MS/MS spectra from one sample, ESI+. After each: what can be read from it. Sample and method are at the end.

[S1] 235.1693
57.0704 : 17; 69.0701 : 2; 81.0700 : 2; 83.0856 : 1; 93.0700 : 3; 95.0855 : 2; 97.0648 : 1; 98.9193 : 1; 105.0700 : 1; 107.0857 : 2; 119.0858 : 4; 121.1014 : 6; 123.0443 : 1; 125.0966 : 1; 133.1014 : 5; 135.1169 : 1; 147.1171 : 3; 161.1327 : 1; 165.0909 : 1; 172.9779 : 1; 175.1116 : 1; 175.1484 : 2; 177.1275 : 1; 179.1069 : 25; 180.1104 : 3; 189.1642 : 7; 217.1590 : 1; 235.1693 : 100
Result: Composition C15H23O2+; not identified further. Eluted at 5.4 min.
Assigned peaks: 57.0704: C4H9+ | 69.0701: C5H9+ | 81.0700: C6H9+ | 83.0856: C6H11+ | 93.0700: C7H9+ | 95.0855: C7H11+ | 97.0648: C6H9O+ | 105.0700: C8H9+ | 107.0857: C8H11+ | 119.0858: C9H11+ | 121.1014: C9H13+ | 123.0443: C7H7O2+ | 125.0966: C8H13O+ | 133.1014: C10H13+ | 135.1169: C10H15+ | 147.1171: C11H15+ (loss of C4H8O2) | 161.1327: C12H17+ (loss of C3H6O2) | 165.0909: C10H13O2+ (loss of C5H10) | 175.1484: C13H19+ (loss of C2H4O2) | 177.1275: C12H17O+ (loss of C3H6O) | 179.1069: C11H15O2+ (loss of C4H8) | 189.1642: C14H21+ (loss of CH2O2) | 217.1590: C15H21O+ (loss of H2O) | 235.1693: C15H23O2+ precursor

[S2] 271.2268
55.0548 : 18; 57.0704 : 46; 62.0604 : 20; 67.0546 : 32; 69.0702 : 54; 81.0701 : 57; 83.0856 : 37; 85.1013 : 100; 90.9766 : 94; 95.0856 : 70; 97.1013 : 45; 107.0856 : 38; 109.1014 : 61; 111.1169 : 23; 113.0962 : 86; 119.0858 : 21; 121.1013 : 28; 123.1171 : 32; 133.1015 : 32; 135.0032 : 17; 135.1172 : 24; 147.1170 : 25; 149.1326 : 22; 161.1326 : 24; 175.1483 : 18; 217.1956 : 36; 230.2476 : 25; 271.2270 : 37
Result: Likely formula C16H30O3 ([M+H]+, ion C16H31O3+). Likely class: Fatty Acyls. Eluted at 5.5 min.
Assigned peaks: 55.0548: C4H7+ | 57.0704: C4H9+ | 67.0546: C5H7+ | 69.0702: C5H9+ | 81.0701: C6H9+ | 83.0856: C6H11+ | 85.1013: C6H13+ | 95.0856: C7H11+ | 97.1013: C7H13+ | 107.0856: C8H11+ | 109.1014: C8H13+ | 111.1169: C8H15+ | 113.0962: C7H13O+ | 119.0858: C9H11+ | 121.1013: C9H13+ | 123.1171: C9H15+ | 133.1015: C10H13+ | 135.1172: C10H15+ | 147.1170: C11H15+ | 149.1326: C11H17+ | 175.1483: C13H19+ (loss of C3H12O3) | 217.1956: C16H25+ (loss of 3 H2O) | 271.2270: C16H31O3+ precursor
Possible structures for C16H30O3 [M+H]+ (probability): 10-keto palmitic acid, CCCCCCC(=O)CCCCCCCCC(=O)O, p=0.30 | none of these, p=0.70

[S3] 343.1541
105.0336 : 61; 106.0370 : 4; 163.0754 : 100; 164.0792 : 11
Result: Composition C20H23O5+; not identified further. Likely class: Benzene and substituted derivatives. Eluted at 5.6 min.
Assigned peaks: 105.0336: C7H5O+ | 163.0754: C10H11O2+

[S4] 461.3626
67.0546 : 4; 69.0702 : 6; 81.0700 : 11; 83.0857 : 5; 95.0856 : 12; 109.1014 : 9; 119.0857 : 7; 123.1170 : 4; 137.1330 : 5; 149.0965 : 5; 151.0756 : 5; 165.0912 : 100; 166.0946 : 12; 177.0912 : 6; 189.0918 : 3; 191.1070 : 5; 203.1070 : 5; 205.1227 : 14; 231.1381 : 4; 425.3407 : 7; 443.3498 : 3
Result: Composition C29H49O4+; not identified further. Likely class: Prenol lipids. Eluted at 5.5 min.
Assigned peaks: 69.0702: C5H9+ | 81.0700: C6H9+ | 83.0857: C6H11+ | 95.0856: C7H11+ | 109.1014: C8H13+ | 119.0857: C9H11+ | 123.1170: C9H15+ | 137.1330: C10H17+ | 149.0965: C10H13O+ | 151.0756: C9H11O2+ | 165.0912: C10H13O2+ | 177.0912: C11H13O2+ | 191.1070: C12H15O2+ | 203.1070: C13H15O2+ | 205.1227: C13H17O2+

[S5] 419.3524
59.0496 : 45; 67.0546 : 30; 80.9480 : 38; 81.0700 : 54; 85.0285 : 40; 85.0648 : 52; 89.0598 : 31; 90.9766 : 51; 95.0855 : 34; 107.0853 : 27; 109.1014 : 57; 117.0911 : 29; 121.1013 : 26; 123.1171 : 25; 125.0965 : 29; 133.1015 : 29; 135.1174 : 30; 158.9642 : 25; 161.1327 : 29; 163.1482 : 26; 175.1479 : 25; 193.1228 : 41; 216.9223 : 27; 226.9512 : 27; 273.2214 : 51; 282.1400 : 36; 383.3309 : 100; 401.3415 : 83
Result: Composition C27H47O3+; not identified further. Likely class: Steroids and steroid derivatives. Eluted at 4.9 min.
Assigned peaks: 59.0496: C3H7O+ | 67.0546: C5H7+ | 81.0700: C6H9+ | 85.0285: C4H5O2+ | 85.0648: C5H9O+ | 95.0855: C7H11+ | 107.0853: C8H11+ | 109.1014: C8H13+ | 117.0911: C6H13O2+ | 121.1013: C9H13+ | 123.1171: C9H15+ | 125.0965: C8H13O+ | 133.1015: C10H13+ | 135.1174: C10H15+ | 161.1327: C12H17+ | 163.1482: C12H19+ | 175.1479: C13H19+ | 193.1228: C12H17O2+ | 273.2214: C19H29O+ | 383.3309: C27H43O+ (loss of 2 H2O) | 401.3415: C27H45O2+ (loss of H2O)

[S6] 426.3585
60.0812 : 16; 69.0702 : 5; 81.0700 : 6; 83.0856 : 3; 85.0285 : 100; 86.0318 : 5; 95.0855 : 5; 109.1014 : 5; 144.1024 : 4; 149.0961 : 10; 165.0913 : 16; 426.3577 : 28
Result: Composition C25H48NO4+; not identified further. Likely class: Fatty Acyls. Eluted at 5.4 min.
Assigned peaks: 60.0812: C3H10N+ | 69.0702: C5H9+ | 81.0700: C6H9+ | 85.0285: C4H5O2+ | 95.0855: C7H11+ | 109.1014: C8H13+ | 149.0961: C10H13O+ | 165.0913: C10H13O2+ | 426.3577: C25H48NO4+ precursor

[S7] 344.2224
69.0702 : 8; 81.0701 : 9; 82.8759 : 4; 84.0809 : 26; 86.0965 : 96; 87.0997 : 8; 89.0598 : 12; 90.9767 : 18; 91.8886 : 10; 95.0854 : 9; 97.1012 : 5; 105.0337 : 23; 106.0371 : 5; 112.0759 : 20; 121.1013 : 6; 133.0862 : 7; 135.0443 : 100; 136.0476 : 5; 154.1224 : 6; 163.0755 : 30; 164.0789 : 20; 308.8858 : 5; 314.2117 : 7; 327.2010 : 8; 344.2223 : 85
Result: Likely formula C21H29NO3 ([M+H]+, ion C21H30NO3+). Likely class: Benzodioxoles. Eluted at 5.7 min.
Assigned peaks: 69.0702: C5H9+ | 81.0701: C6H9+ | 84.0809: C5H10N+ | 86.0965: C5H12N+ | 95.0854: C7H11+ | 97.1012: C7H13+ | 105.0337: C7H5O+ | 112.0759: C6H10NO+ | 121.1013: C9H13+ | 135.0443: C8H7O2+ | 154.1224: C9H16NO+ | 163.0755: C10H11O2+ | 314.2117: C20H28NO2+ (loss of CH2O) | 344.2223: C21H30NO3+ precursor
Possible structures for C21H29NO3 [M+H]+ (probability): Piperolein B, O=C(CCCCCCC=Cc1ccc2c(c1)OCO2)N1CCCCC1, p=0.30 | CC(CCCCC=Cc1ccc2c(c1)OCO2)C(=O)N1CCCCC1 (in silico), p=0.03 | none of these, p=0.67

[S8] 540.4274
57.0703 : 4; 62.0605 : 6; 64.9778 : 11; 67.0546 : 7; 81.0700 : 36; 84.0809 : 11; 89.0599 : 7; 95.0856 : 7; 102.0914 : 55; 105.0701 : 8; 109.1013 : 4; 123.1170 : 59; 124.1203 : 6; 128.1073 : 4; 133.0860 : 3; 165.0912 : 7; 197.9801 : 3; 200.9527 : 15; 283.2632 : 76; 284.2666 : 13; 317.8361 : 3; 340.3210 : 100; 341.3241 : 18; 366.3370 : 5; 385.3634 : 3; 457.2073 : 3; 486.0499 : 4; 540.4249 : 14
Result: Likely formula C31H57NO6 ([M+H]+, ion C31H58NO6+). Likely class: Fatty Acyls. Eluted at 5.7 min.
Assigned peaks: 57.0703: C4H9+ | 62.0605: C2H8NO+ | 67.0546: C5H7+ | 81.0700: C6H9+ | 84.0809: C5H10N+ | 95.0856: C7H11+ | 102.0914: C5H12NO+ | 105.0701: C8H9+ | 123.1170: C9H15+ | 128.1073: C7H14NO+ | 165.0912: C10H13O2+ | 283.2632: C18H35O2+ | 340.3210: C21H42NO2+ | 366.3370: C23H44NO2+ | 540.4249: C31H58NO6+ precursor
Possible structures for C31H57NO6 [M+H]+ (probability): CCCCCCCCCCCCCCCC(=O)OCCN1C(C)(C)CC(OC(=O)CCC(=O)O)CC1(C)C (in silico), p=0.23 | none of these, p=0.77
